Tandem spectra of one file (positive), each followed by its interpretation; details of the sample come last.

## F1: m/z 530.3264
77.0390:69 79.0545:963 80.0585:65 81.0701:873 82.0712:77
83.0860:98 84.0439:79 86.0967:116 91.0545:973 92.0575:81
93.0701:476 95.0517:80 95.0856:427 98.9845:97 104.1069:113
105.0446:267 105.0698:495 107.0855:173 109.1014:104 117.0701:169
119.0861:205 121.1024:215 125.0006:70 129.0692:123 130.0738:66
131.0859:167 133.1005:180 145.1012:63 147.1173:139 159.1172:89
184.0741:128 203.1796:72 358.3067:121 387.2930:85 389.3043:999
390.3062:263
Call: Fragments: 389.3043 C25H41O3+, 91.0545 C7H7+, 81.0701 C6H9+, 79.0545 C6H7+. Ion formula C27H49NO7P+; adduct and structure open. Class: Glycerophospholipids. Confidence 0.99. Retention 236 s.

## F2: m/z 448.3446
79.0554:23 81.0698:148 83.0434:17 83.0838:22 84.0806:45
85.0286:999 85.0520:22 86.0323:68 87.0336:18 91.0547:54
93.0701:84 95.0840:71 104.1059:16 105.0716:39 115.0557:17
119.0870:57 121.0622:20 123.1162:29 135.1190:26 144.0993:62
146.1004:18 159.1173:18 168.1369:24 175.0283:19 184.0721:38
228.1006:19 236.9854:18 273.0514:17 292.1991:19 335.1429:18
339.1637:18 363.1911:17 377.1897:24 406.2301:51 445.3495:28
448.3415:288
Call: Assigned ions: 93.0701 C7H9+, 91.0547 C7H7+, 85.0286 C4H5O2+, 81.0698 C6H9+. Ion formula C27H46NO4+; adduct and structure open. Confidence 1.00. Retention 226 s.

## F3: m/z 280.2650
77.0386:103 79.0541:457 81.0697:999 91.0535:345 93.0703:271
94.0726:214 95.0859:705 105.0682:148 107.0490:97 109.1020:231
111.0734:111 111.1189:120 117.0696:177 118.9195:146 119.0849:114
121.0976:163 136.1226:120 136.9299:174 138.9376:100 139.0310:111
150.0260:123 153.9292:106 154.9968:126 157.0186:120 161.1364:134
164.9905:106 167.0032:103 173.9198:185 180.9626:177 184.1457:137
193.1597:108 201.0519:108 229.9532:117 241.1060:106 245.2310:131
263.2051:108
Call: Fragment formulas: 95.0859 C7H11+, 81.0697 C6H9+. Ion formula C18H34NO+; adduct and structure open. Confidence 1.00. Retention 230 s.

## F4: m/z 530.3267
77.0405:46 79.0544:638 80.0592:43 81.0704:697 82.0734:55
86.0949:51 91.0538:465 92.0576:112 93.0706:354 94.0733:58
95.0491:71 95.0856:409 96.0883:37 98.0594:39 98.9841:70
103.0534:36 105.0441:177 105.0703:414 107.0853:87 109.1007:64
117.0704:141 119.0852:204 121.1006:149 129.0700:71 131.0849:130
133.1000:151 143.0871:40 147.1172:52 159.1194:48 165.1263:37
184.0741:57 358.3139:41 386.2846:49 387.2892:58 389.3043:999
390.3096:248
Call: Assigned ions: 389.3043 C25H41O3+, 105.0703 C8H9+, 95.0856 C7H11+, 91.0538 C7H7+, 81.0704 C6H9+, 79.0544 C6H7+. Ion formula C27H49NO7P+; adduct and structure open. Class: Glycerophospholipids. Confidence 0.99. Retention 239 s.

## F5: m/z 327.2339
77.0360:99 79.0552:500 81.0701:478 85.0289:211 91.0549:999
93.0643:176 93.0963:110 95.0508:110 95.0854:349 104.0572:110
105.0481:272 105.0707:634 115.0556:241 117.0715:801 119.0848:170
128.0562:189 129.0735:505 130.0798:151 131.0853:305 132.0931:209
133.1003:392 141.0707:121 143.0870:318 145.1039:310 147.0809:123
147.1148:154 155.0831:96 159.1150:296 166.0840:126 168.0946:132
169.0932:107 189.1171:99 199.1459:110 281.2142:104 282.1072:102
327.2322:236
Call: Peaks explained: 105.0707 C8H9+, 91.0549 C7H7+. Ion formula C22H31O2+; adduct and structure open. Confidence 0.98. Retention 247 s.

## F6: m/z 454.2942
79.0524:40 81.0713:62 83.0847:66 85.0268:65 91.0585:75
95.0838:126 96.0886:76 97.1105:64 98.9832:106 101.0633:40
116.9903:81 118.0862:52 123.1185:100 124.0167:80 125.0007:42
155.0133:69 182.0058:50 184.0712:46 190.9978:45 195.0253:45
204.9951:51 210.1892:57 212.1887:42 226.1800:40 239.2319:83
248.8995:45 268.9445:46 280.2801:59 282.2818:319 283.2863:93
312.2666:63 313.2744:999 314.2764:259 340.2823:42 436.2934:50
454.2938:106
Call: Assigned ions: 313.2744 C19H37O3+, 124.0167 C2H7NO3P+, 118.0862 C5H12NO2+, 98.9832 H4O4P+, 83.0847 C6H11+. Fragments are those of a lysophosphatidylethanolamine. Mass fits LPE 16:0, C21H44NO7P, as [M+H]+. Retention 230 s.

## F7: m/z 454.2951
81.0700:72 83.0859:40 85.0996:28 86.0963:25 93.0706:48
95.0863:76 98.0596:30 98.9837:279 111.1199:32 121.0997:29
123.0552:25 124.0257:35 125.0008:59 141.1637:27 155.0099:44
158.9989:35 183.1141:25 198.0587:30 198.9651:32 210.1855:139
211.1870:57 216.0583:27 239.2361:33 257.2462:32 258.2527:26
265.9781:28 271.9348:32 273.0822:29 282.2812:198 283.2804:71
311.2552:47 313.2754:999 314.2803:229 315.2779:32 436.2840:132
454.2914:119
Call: Peaks explained: 313.2754 C19H37O3+, 98.9837 H4O4P+. Fragments are those of a lysophosphatidylethanolamine. Mass fits LPE 16:0, C21H44NO7P, as [M+H]+. The spectrum gives chain length, not branching or attachment site. Retention 228 s.

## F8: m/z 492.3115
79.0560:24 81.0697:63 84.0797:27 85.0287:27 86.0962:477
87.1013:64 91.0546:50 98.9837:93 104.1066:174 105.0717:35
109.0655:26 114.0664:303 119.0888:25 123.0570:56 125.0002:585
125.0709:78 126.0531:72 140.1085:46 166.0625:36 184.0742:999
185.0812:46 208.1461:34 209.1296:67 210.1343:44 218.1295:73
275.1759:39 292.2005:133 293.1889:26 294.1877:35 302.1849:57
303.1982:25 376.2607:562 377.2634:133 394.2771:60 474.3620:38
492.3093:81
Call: Assigned ions: 376.2607 C19H39NO4P+, 184.0742 C5H15NO4P+, 125.0002 C2H6O4P+, 104.1066 C5H14NO+, 98.9837 H4O4P+, 86.0962 C5H12N+. Lipid: LPC 16:2 (C24H46NO7P, [M+H]+). The chain is known only by its carbons and double bonds. Retention 206 s.

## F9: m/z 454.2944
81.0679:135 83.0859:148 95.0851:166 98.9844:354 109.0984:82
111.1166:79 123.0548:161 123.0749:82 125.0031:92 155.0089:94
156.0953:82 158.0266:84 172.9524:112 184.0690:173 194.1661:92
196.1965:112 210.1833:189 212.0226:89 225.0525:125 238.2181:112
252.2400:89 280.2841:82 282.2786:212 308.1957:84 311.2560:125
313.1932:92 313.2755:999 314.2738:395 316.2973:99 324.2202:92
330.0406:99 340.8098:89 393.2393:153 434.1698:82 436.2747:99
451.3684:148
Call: Fragment formulas: 313.2755 C19H37O3+, 282.2786 C18H36NO+, 98.9844 H4O4P+. Ion formula C21H45NO7P+; adduct and structure open. Class: Glycerophospholipids. Confidence 0.97. Retention 231 s.

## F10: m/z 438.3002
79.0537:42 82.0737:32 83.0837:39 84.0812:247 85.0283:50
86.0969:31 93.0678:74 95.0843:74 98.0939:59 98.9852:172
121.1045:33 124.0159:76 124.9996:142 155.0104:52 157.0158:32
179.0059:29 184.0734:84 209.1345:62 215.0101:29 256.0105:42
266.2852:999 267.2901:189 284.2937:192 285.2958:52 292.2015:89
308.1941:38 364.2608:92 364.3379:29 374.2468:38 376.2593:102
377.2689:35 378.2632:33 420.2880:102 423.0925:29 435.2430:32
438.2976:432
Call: Fragment formulas: 266.2852 C18H36N+, 84.0812 C5H10N+. C21H44NO6P, [M+H]+: LPE O-16:1 or an isomer (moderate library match). (ether lysophosphatidylethanolamine). Retention 237 s.

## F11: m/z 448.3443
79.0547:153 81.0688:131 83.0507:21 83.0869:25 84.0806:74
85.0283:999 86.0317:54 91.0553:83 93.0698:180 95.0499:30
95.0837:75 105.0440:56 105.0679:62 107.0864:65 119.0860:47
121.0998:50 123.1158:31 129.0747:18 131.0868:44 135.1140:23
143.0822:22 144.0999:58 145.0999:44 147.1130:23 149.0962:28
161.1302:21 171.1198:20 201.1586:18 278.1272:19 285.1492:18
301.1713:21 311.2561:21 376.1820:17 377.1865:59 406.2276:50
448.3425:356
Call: Fragments: 93.0698 C7H9+, 85.0283 C4H5O2+, 79.0547 C6H7+. Tentative: CAR 20:4 (C27H45NO4, [M+H]+). The chain is known only by its carbons and double bonds. Compound class: acylcarnitine. Retention 224 s.

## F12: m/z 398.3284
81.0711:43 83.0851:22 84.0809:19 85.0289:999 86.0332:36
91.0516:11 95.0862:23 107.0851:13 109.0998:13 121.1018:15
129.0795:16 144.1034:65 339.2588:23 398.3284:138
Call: C23H44NO4+; most likely C23H44NO4 as [M]+. No structure assigned. Class: Fatty Acyls. Confidence 0.99. Retention 218 s.

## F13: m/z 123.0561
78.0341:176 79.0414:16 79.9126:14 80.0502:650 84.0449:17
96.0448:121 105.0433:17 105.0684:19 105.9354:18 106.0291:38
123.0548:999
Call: Assigned ions: 106.0291 C6H4NO+, 96.0448 C5H6NO+, 80.0502 C5H6N+, 78.0341 C5H4N+. Ion formula C6H7N2O+; adduct and structure open. Confidence 1.00. Retention 228 s.

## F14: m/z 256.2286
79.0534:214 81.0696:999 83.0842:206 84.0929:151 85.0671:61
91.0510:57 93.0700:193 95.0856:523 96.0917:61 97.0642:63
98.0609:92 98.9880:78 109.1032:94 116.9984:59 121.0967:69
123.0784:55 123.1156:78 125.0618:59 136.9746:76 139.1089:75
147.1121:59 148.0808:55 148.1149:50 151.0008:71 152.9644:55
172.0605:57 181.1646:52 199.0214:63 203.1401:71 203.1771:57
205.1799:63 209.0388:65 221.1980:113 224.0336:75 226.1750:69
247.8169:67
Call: Main product ions: 98.0609 C5H8NO+, 97.0642 C6H9O+, 95.0856 C7H11+, 93.0700 C7H9+, 81.0696 C6H9+, 79.0534 C6H7+. Ion formula C15H30NO2+; adduct and structure open. Confidence 0.99. Retention 207 s.

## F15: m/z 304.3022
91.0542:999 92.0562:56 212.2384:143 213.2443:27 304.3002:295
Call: Main product ions: 212.2384 C14H30N+, 91.0542 C7H7+. [M]+ of C21H38N: Benzododecinium, CCCCCCCCCCCC[N+](C)(C)Cc1ccccc1, or an isomer much like it. Confidence 0.96. Retention 214 s.
Chance of each structure for C21H38N [M]+: 0.96 Benzododecinium, CCCCCCCCCCCC[N+](C)(C)Cc1ccccc1; 0.04 other

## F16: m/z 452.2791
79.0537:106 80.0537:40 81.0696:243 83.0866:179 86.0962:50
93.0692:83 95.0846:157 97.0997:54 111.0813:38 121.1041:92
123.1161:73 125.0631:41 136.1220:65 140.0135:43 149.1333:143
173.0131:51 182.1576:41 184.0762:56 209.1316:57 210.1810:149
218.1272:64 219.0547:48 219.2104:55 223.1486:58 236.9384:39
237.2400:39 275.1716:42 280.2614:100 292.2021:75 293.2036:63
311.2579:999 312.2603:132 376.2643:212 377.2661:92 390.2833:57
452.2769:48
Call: Fragment formulas: 311.2579 C19H35O3+, 81.0696 C6H9+. Ion formula C21H43NO7P+; adduct and structure open. Class: Glycerophospholipids. Confidence 0.99. Retention 210 s.

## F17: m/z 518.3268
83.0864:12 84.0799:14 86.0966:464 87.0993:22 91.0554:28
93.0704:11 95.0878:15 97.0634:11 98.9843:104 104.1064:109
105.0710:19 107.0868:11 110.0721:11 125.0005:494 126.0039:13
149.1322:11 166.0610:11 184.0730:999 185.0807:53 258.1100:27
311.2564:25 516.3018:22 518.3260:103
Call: Fragments: 185.0807 C9H13O4+, 184.0730 C5H15NO4P+, 125.0005 C2H6O4P+, 104.1064 C5H14NO+, 98.9843 H4O4P+, 86.0966 C5H12N+. Lipid: LPC 18:3 (C26H48NO7P, [M+H]+). Double-bond position and branching are not determined. Retention 211 s.

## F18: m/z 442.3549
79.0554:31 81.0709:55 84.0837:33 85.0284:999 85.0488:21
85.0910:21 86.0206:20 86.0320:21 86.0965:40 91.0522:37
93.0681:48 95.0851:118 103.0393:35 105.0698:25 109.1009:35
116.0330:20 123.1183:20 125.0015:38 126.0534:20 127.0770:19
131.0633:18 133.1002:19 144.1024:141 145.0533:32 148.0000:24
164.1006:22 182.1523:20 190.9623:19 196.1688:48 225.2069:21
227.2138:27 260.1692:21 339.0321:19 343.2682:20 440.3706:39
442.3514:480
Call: Fragment formulas: 144.1024 C7H14NO2+, 95.0851 C7H11+, 85.0284 C4H5O2+. Fragments are those of a acylcarnitine. Mass fits CAR 18:1;O, C25H47NO5, as [M+H]+. Retention 215 s.

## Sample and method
Species: Mus musculus
MS platform: maXis
Run details: material: footpad tissue
Data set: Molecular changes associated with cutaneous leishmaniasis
